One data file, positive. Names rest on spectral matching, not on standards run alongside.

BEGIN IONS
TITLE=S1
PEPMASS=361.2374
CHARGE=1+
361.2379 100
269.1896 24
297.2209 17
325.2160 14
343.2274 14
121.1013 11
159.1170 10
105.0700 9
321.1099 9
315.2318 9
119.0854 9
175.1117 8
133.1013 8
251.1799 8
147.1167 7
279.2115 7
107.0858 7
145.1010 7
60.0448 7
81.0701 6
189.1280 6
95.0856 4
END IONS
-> Composition C22H33O4+; not identified further. Confidence 1.00. RT = 4.3 min.
Peak assignments: 361.2379 C22H33O4+ (precursor); 343.2274 C22H31O3+; 325.2160 C22H29O2+; 315.2318 C21H31O2+; 297.2209 C21H29O+; 279.2115 C21H27+; 269.1896 C19H25O+; 251.1799 C19H23+; 189.1280 C13H17O+; 175.1117 C12H15O+; 159.1170 C12H15+; 147.1167 C11H15+; 145.1010 C11H13+; 133.1013 C10H13+; 121.1013 C9H13+; 119.0854 C9H11+; 107.0858 C8H11+; 105.0700 C8H9+; 95.0856 C7H11+; 81.0701 C6H9+

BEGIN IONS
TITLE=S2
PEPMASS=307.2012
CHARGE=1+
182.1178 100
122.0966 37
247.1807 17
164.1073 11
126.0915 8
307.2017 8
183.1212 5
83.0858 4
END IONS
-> Ion formula probably C17H27N2O3+. Confidence 0.51. RT = 4.1 min.
Peak assignments: 307.2017 C17H27N2O3+ (precursor); 247.1807 C15H23N2O+; 182.1178 C10H16NO2+; 164.1073 C10H14NO+; 126.0915 C7H12NO+; 122.0966 C8H12N+; 83.0858 C6H11+

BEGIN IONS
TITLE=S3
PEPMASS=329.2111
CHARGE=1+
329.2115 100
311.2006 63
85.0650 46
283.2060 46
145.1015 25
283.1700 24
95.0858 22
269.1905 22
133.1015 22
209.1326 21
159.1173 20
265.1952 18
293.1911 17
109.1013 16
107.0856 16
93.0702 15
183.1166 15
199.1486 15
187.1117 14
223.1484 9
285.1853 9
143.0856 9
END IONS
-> Composition C21H29O3+; not identified further. Confidence 1.00. RT = 4.3 min.
Peak assignments: 329.2115 C21H29O3+ (precursor); 311.2006 C21H27O2+; 293.1911 C21H25O+; 285.1853 C19H25O2+; 283.2060 C20H27O+; 283.1700 C19H23O2+; 269.1905 C19H25O+; 265.1952 C20H25+; 223.1484 C17H19+; 209.1326 C16H17+; 199.1486 C15H19+; 187.1117 C13H15O+; 183.1166 C14H15+; 159.1173 C12H15+; 145.1015 C11H13+; 143.0856 C11H11+; 133.1015 C10H13+; 109.1013 C8H13+; 107.0856 C8H11+; 95.0858 C7H11+; 93.0702 C7H9+; 85.0650 C5H9O+

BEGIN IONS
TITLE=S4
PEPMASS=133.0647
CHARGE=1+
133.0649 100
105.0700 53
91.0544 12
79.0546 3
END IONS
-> Composition C9H9O+; not identified further. Confidence 1.00. RT = 4.3 min.
Peak assignments: 133.0649 C9H9O+ (precursor); 105.0700 C8H9+; 91.0544 C7H7+; 79.0546 C6H7+

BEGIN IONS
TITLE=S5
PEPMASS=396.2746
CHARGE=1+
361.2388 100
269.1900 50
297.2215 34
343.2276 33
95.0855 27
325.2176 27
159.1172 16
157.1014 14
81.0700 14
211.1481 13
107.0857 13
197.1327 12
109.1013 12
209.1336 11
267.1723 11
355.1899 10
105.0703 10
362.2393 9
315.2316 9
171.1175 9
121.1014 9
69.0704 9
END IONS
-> C22H38NO5+; most likely C22H34O5 as [M+NH4]+. No structure assigned. Likely class: Steroids and steroid derivatives. Confidence 0.96. RT = 4.3 min.
Peak assignments: 361.2388 C22H33O4+; 343.2276 C22H31O3+; 325.2176 C22H29O2+; 315.2316 C21H31O2+; 297.2215 C21H29O+; 269.1900 C19H25O+; 211.1481 C16H19+; 209.1336 C16H17+; 197.1327 C15H17+; 171.1175 C13H15+; 159.1172 C12H15+; 157.1014 C12H13+; 121.1014 C9H13+; 109.1013 C8H13+; 107.0857 C8H11+; 105.0703 C8H9+; 95.0855 C7H11+; 81.0700 C6H9+; 69.0704 C5H9+

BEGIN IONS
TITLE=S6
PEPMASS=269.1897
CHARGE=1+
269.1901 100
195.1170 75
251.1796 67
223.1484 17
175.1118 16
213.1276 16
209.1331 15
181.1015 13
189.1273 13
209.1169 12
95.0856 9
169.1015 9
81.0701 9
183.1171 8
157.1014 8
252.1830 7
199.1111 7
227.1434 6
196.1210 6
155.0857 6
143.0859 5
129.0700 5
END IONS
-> Composition C19H25O+; not identified further. Confidence 1.00. RT = 4.4 min.
Peak assignments: 269.1901 C19H25O+ (precursor); 251.1796 C19H23+; 227.1434 C16H19O+; 223.1484 C17H19+; 213.1276 C15H17O+; 209.1331 C16H17+; 199.1111 C14H15O+; 195.1170 C15H15+; 189.1273 C13H17O+; 183.1171 C14H15+; 181.1015 C14H13+; 175.1118 C12H15O+; 169.1015 C13H13+; 157.1014 C12H13+; 155.0857 C12H11+; 143.0859 C11H11+; 129.0700 C10H9+; 95.0856 C7H11+; 81.0701 C6H9+

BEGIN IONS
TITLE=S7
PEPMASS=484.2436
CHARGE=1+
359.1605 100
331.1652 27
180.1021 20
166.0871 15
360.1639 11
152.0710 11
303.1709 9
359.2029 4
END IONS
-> C26H34N3O6+; most likely C26H33N3O6 as [M+H]+. No structure assigned. Likely class: Tetrapyrroles and derivatives. Confidence 0.92. RT = 4.2 min.
Peak assignments: 359.1605 C19H23N2O5+; 331.1652 C18H23N2O4+; 303.1709 C17H23N2O3+; 180.1021 C10H14NO2+; 166.0871 C9H12NO2+; 152.0710 C8H10NO2+

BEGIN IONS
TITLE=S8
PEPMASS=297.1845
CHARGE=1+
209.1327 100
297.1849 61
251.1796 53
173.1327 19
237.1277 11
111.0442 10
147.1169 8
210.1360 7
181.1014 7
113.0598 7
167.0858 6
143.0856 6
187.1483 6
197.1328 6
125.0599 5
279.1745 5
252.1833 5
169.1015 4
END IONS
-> C20H25O2+; most likely C20H24O2 as [M+H]+. No structure assigned. Confidence 0.95. RT = 4.1 min.
Peak assignments: 297.1849 C20H25O2+ (precursor); 279.1745 C20H23O+; 251.1796 C19H23+; 237.1277 C17H17O+; 209.1327 C16H17+; 197.1328 C15H17+; 187.1483 C14H19+; 181.1014 C14H13+; 173.1327 C13H17+; 169.1015 C13H13+; 167.0858 C13H11+; 147.1169 C11H15+; 143.0856 C11H11+; 125.0599 C7H9O2+; 113.0598 C6H9O2+; 111.0442 C6H7O2+
Chance of each structure for C20H24O2 [M+H]+: CC(C)c1ccc2c(c1)CCC1C3=C(CCC21C)C(=O)OC3 (44%); none of these (56%)

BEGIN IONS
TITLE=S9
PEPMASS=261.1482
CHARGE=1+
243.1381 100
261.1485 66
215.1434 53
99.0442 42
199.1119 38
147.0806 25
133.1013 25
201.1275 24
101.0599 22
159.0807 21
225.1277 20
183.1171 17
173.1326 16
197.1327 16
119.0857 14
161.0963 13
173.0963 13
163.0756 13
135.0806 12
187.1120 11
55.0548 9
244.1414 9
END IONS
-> Composition C16H21O3+; not identified further. Confidence 1.00. RT = 4.3 min.
Peak assignments: 261.1485 C16H21O3+ (precursor); 243.1381 C16H19O2+; 225.1277 C16H17O+; 215.1434 C15H19O+; 201.1275 C14H17O+; 199.1119 C14H15O+; 197.1327 C15H17+; 187.1120 C13H15O+; 183.1171 C14H15+; 173.1326 C13H17+; 173.0963 C12H13O+; 163.0756 C10H11O2+; 161.0963 C11H13O+; 159.0807 C11H11O+; 147.0806 C10H11O+; 135.0806 C9H11O+; 133.1013 C10H13+; 119.0857 C9H11+; 101.0599 C5H9O2+; 99.0442 C5H7O2+; 55.0548 C4H7+

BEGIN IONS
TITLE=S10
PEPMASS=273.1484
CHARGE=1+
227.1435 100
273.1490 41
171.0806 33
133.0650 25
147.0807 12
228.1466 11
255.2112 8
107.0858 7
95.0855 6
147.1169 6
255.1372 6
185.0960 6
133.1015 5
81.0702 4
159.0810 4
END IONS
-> Composition C17H21O3+; not identified further. Confidence 1.00. RT = 4.2 min.
Peak assignments: 273.1490 C17H21O3+ (precursor); 255.1372 C17H19O2+; 227.1435 C16H19O+; 185.0960 C13H13O+; 171.0806 C12H11O+; 159.0810 C11H11O+; 147.1169 C11H15+; 147.0807 C10H11O+; 133.1015 C10H13+; 133.0650 C9H9O+; 107.0858 C8H11+; 95.0855 C7H11+; 81.0702 C6H9+

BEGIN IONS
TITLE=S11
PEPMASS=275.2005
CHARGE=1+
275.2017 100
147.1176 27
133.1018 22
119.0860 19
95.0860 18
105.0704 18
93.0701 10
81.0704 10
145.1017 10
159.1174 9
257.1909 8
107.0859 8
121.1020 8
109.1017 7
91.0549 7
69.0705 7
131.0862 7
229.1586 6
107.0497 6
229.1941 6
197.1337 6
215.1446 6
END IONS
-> Composition C18H27O2+; not identified further. Likely class: Fatty Acyls. Confidence 1.00. RT = 4.1 min.
Peak assignments: 275.2017 C18H27O2+ (precursor); 257.1909 C18H25O+; 229.1586 C16H21O+; 197.1337 C15H17+; 159.1174 C12H15+; 147.1176 C11H15+; 145.1017 C11H13+; 133.1018 C10H13+; 131.0862 C10H11+; 121.1020 C9H13+; 119.0860 C9H11+; 109.1017 C8H13+; 107.0859 C8H11+; 107.0497 C7H7O+; 105.0704 C8H9+; 95.0860 C7H11+; 93.0701 C7H9+; 91.0549 C7H7+; 81.0704 C6H9+; 69.0705 C5H9+

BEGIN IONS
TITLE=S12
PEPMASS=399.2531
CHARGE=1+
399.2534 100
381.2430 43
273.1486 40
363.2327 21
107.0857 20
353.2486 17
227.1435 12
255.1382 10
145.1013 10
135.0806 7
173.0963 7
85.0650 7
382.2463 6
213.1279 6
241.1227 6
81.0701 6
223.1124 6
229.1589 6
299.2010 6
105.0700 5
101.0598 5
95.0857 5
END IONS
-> Composition C25H35O4+; not identified further. Likely class: Prenol lipids. Confidence 1.00. RT = 4.2 min.
Peak assignments: 399.2534 C25H35O4+ (precursor); 381.2430 C25H33O3+; 363.2327 C25H31O2+; 353.2486 C24H33O2+; 299.2010 C20H27O2+; 273.1486 C17H21O3+; 255.1382 C17H19O2+; 241.1227 C16H17O2+; 229.1589 C16H21O+; 227.1435 C16H19O+; 223.1124 C16H15O+; 213.1279 C15H17O+; 173.0963 C12H13O+; 145.1013 C11H13+; 135.0806 C9H11O+; 107.0857 C8H11+; 105.0700 C8H9+; 101.0598 C5H9O2+; 95.0857 C7H11+; 85.0650 C5H9O+; 81.0701 C6H9+

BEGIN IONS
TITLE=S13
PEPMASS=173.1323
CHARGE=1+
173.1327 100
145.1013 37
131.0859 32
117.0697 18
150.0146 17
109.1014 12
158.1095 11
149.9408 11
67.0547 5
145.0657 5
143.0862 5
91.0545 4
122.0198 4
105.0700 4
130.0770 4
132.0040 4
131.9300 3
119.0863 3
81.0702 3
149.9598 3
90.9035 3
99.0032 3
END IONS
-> Composition C13H17+; not identified further. Confidence 0.99. RT = 4.2 min.
Peak assignments: 173.1327 C13H17+ (precursor); 158.1095 C12H14+•; 145.1013 C11H13+; 143.0862 C11H11+; 131.0859 C10H11+; 119.0863 C9H11+; 117.0697 C9H9+; 109.1014 C8H13+; 105.0700 C8H9+; 91.0545 C7H7+; 81.0702 C6H9+; 67.0547 C5H7+

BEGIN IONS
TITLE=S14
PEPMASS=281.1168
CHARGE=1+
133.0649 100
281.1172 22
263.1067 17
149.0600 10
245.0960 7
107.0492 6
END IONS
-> Composition C18H17O3+; not identified further. Likely class: Furanoid lignans. Confidence 0.98. RT = 4.3 min.
Peak assignments: 281.1172 C18H17O3+ (precursor); 263.1067 C18H15O2+; 245.0960 C18H13O+; 149.0600 C9H9O2+; 133.0649 C9H9O+; 107.0492 C7H7O+
Chance of each structure for C18H18O4 [M+H-H2O]+: Enterolactone, O=C1OCC(Cc2cccc(O)c2)C1Cc1cccc(O)c1 (30%); none of these (70%)

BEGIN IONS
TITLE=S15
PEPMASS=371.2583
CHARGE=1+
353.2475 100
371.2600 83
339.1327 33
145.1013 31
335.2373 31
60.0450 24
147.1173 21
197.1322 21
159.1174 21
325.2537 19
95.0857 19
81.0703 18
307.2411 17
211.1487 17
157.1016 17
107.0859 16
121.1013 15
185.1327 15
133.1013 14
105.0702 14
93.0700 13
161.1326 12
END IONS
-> Composition C24H35O3+; not identified further. Likely class: Steroids and steroid derivatives. Confidence 1.00. RT = 4.2 min.
Peak assignments: 371.2600 C24H35O3+ (precursor); 353.2475 C24H33O2+; 335.2373 C24H31O+; 325.2537 C23H33O+; 307.2411 C23H31+; 211.1487 C16H19+; 197.1322 C15H17+; 185.1327 C14H17+; 161.1326 C12H17+; 159.1174 C12H15+; 157.1016 C12H13+; 147.1173 C11H15+; 145.1013 C11H13+; 133.1013 C10H13+; 121.1013 C9H13+; 107.0859 C8H11+; 105.0702 C8H9+; 95.0857 C7H11+; 93.0700 C7H9+; 81.0703 C6H9+

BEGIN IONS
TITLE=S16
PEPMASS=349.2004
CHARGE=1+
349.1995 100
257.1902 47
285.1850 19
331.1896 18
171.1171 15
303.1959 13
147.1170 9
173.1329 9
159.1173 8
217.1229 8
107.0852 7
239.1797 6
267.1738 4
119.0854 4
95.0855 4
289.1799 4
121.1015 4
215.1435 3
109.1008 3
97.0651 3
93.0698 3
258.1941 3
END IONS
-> C20H29O5+; most likely C20H28O5 as [M+H]+. No structure assigned. Confidence 0.87. RT = 4.2 min.
Peak assignments: 349.1995 C20H29O5+ (precursor); 331.1896 C20H27O4+; 303.1959 C19H27O3+; 289.1799 C18H25O3+; 285.1850 C19H25O2+; 267.1738 C19H23O+; 257.1902 C18H25O+; 239.1797 C18H23+; 217.1229 C14H17O2+; 215.1435 C15H19O+; 173.1329 C13H17+; 171.1171 C13H15+; 159.1173 C12H15+; 147.1170 C11H15+; 121.1015 C9H13+; 119.0854 C9H11+; 109.1008 C8H13+; 107.0852 C8H11+; 97.0651 C6H9O+; 95.0855 C7H11+; 93.0698 C7H9+
Chance of each structure for C20H28O5 [M+H]+: Gibberellin A53, C=C1CC23CC1(O)CCC2C1(C)CCCC(C)(C(=O)O)C1C3C(=O)O (18%); C=C1CC23CC1CCC2C1(CO)CCCC(C)(C(=O)O)C1C3C(=O)O (9%); C=C1CC23CCC1(O)CC2C1(C)CCCC(C)(C(=O)O)C1C3C(=O)O (4%); Gibberellin A14, C=C1CC23CC1CCC2C1(C)CCC(O)C(C)(C(=O)O)C1C3C(=O)O (4%); C=C1CC23CC1CCC2C1(C)CCCC(C)(C(=O)O)C1(O)C3C(=O)O (4%); none of these (61%)

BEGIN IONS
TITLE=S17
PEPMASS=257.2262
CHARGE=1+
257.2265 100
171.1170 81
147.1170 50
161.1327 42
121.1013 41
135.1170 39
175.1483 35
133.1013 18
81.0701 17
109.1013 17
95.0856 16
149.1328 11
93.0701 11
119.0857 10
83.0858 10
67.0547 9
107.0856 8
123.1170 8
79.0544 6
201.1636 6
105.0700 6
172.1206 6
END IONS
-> Composition C19H29+; not identified further. Confidence 0.99. RT = 4.3 min.
Peak assignments: 257.2265 C19H29+ (precursor); 201.1636 C15H21+; 175.1483 C13H19+; 171.1170 C13H15+; 161.1327 C12H17+; 149.1328 C11H17+; 147.1170 C11H15+; 135.1170 C10H15+; 133.1013 C10H13+; 123.1170 C9H15+; 121.1013 C9H13+; 119.0857 C9H11+; 109.1013 C8H13+; 107.0856 C8H11+; 105.0700 C8H9+; 95.0856 C7H11+; 93.0701 C7H9+; 83.0858 C6H11+; 81.0701 C6H9+; 79.0544 C6H7+; 67.0547 C5H7+
Chance of each structure: Androstenol, CC12C=CCC1C1CCC3CC(O)CCC3(C)C1CC2 as [M+H-H2O]+ (15%); Androstane-3,17-diol, CC12CCC3C(CCC4CC(O)CCC43C)C1CCC2O as [M+H-2H2O]+ (9%); CC12CCCCC1=CCC1C2CCC2(C)C(O)CCC12 as [M+H-H2O]+ (4%); CC12CCCC1C1=CC=C3CCCCC3(C)C1CC2 as [M+H]+ (4%); none of these (68%)

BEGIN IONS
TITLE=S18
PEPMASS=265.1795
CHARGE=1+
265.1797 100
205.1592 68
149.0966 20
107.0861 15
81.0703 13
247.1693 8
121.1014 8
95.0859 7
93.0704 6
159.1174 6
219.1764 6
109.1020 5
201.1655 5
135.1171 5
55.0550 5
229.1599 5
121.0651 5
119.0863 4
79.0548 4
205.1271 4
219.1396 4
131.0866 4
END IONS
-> Composition C16H25O3+; not identified further. Confidence 1.00. RT = 4.2 min.
Peak assignments: 265.1797 C16H25O3+ (precursor); 247.1693 C16H23O2+; 229.1599 C16H21O+; 205.1592 C14H21O+; 159.1174 C12H15+; 149.0966 C10H13O+; 135.1171 C10H15+; 131.0866 C10H11+; 121.1014 C9H13+; 121.0651 C8H9O+; 119.0863 C9H11+; 109.1020 C8H13+; 107.0861 C8H11+; 95.0859 C7H11+; 93.0704 C7H9+; 81.0703 C6H9+; 79.0548 C6H7+; 55.0550 C4H7+

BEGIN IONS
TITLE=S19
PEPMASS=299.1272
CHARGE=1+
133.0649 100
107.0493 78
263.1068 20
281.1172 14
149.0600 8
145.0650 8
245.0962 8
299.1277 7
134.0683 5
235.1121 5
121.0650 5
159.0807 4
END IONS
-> Neutral formula C18H18O4 ([M+H]+); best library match Enterolactone, SMILES O=C1OCC(Cc2cccc(O)c2)C1Cc1cccc(O)c1. Belongs to Furanoid lignans. RT = 4.3 min.
Peak assignments: 299.1277 C18H19O4+ (precursor); 281.1172 C18H17O3+; 263.1068 C18H15O2+; 245.0962 C18H13O+; 235.1121 C17H15O+; 159.0807 C11H11O+; 149.0600 C9H9O2+; 145.0650 C10H9O+; 133.0649 C9H9O+; 121.0650 C8H9O+; 107.0493 C7H7O+ (*Cc1cccc(O)c1)

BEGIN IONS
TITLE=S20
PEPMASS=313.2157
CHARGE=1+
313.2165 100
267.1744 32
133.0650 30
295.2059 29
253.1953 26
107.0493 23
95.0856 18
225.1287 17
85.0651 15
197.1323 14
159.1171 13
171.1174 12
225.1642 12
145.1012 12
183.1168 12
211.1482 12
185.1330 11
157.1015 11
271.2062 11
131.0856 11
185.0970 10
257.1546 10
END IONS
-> Composition C21H29O2+; not identified further. Confidence 0.99. RT = 4.1 min.
Peak assignments: 313.2165 C21H29O2+ (precursor); 295.2059 C21H27O+; 271.2062 C19H27O+; 267.1744 C19H23O+; 257.1546 C17H21O2+; 253.1953 C19H25+; 225.1642 C17H21+; 211.1482 C16H19+; 197.1323 C15H17+; 185.1330 C14H17+; 185.0970 C13H13O+; 183.1168 C14H15+; 171.1174 C13H15+; 159.1171 C12H15+; 157.1015 C12H13+; 145.1012 C11H13+; 133.0650 C9H9O+; 131.0856 C10H11+; 107.0493 C7H7O+; 95.0856 C7H11+; 85.0651 C5H9O+

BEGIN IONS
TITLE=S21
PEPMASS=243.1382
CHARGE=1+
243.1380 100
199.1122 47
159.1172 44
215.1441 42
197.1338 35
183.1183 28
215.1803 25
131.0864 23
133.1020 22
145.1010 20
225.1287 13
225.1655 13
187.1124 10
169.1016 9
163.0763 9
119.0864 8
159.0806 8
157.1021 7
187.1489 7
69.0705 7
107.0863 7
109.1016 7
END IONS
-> Composition C16H19O2+; not identified further. Confidence 0.97. RT = 4.1 min.
Peak assignments: 243.1380 C16H19O2+ (precursor); 215.1441 C15H19O+; 199.1122 C14H15O+; 187.1489 C14H19+; 187.1124 C13H15O+; 169.1016 C13H13+; 163.0763 C10H11O2+; 159.1172 C12H15+; 159.0806 C11H11O+; 157.1021 C12H13+; 145.1010 C11H13+; 133.1020 C10H13+; 131.0864 C10H11+; 119.0864 C9H11+; 109.1016 C8H13+; 107.0863 C8H11+; 69.0705 C5H9+

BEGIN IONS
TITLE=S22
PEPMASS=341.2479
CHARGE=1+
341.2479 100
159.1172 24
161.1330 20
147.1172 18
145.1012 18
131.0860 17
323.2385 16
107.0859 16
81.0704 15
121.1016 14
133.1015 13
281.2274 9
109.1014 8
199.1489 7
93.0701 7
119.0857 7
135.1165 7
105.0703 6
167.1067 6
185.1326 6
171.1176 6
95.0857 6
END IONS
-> Composition C23H33O2+; not identified further. Likely class: Steroids and steroid derivatives. Confidence 1.00. RT = 4.1 min.
Peak assignments: 341.2479 C23H33O2+ (precursor); 323.2385 C23H31O+; 281.2274 C21H29+; 199.1489 C15H19+; 185.1326 C14H17+; 171.1176 C13H15+; 167.1067 C10H15O2+; 161.1330 C12H17+; 159.1172 C12H15+; 147.1172 C11H15+; 145.1012 C11H13+; 135.1165 C10H15+; 133.1015 C10H13+; 131.0860 C10H11+; 121.1016 C9H13+; 119.0857 C9H11+; 109.1014 C8H13+; 107.0859 C8H11+; 105.0703 C8H9+; 95.0857 C7H11+; 93.0701 C7H9+; 81.0704 C6H9+

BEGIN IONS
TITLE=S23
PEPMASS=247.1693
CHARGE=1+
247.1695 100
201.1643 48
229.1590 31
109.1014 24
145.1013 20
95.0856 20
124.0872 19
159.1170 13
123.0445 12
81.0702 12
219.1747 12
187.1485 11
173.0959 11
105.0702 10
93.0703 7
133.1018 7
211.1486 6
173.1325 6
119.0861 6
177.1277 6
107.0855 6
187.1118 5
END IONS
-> Composition C16H23O2+; not identified further. Confidence 1.00. RT = 4.1 min.
Peak assignments: 247.1695 C16H23O2+ (precursor); 229.1590 C16H21O+; 219.1747 C15H23O+; 211.1486 C16H19+; 201.1643 C15H21+; 187.1485 C14H19+; 187.1118 C13H15O+; 177.1277 C12H17O+; 173.1325 C13H17+; 173.0959 C12H13O+; 159.1170 C12H15+; 145.1013 C11H13+; 133.1018 C10H13+; 123.0445 C7H7O2+; 119.0861 C9H11+; 109.1014 C8H13+; 107.0855 C8H11+; 105.0702 C8H9+; 95.0856 C7H11+; 93.0703 C7H9+; 81.0702 C6H9+

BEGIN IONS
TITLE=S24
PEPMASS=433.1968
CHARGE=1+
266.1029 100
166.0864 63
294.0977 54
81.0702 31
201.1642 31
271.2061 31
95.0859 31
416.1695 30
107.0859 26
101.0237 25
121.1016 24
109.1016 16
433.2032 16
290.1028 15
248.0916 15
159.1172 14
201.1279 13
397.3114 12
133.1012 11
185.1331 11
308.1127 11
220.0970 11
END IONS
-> Composition C22H29N2O7+; not identified further. Confidence 0.92. RT = 4.1 min.
Peak assignments: 416.1695 C22H26NO7+; 308.1127 C15H18NO6+; 294.0977 C14H16NO6+; 290.1028 C15H16NO5+; 271.2061 C19H27O+; 266.1029 C13H16NO5+; 248.0916 C13H14NO4+; 220.0970 C12H14NO3+; 201.1642 C15H21+; 201.1279 C14H17O+; 185.1331 C14H17+; 166.0864 C9H12NO2+; 159.1172 C12H15+; 133.1012 C10H13+; 121.1016 C9H13+; 109.1016 C8H13+; 107.0859 C8H11+; 101.0237 C4H5O3+; 95.0859 C7H11+; 81.0702 C6H9+

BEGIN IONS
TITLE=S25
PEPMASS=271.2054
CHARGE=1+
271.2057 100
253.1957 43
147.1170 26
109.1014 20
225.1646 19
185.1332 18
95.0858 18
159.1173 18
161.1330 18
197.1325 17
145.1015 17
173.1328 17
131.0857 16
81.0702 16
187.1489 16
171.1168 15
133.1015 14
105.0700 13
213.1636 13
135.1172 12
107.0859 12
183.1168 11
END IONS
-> Composition C19H27O+; not identified further. Likely class: Steroids and steroid derivatives. Confidence 1.00. RT = 4.1 min.
Peak assignments: 271.2057 C19H27O+ (precursor); 253.1957 C19H25+; 225.1646 C17H21+; 213.1636 C16H21+; 197.1325 C15H17+; 187.1489 C14H19+; 185.1332 C14H17+; 183.1168 C14H15+; 173.1328 C13H17+; 171.1168 C13H15+; 161.1330 C12H17+; 159.1173 C12H15+; 147.1170 C11H15+; 145.1015 C11H13+; 135.1172 C10H15+; 133.1015 C10H13+; 131.0857 C10H11+; 109.1014 C8H13+; 107.0859 C8H11+; 105.0700 C8H9+; 95.0858 C7H11+; 81.0702 C6H9+

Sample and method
Species: Rattus norvegicus
Mass spectrometer: Q Exactive
Preparation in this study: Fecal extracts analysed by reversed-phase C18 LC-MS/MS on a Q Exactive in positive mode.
Sample metadata: setting: normal light-dark cycle; material: feces; treatment: control diet
Project: ONR Primary - Rat - fecal
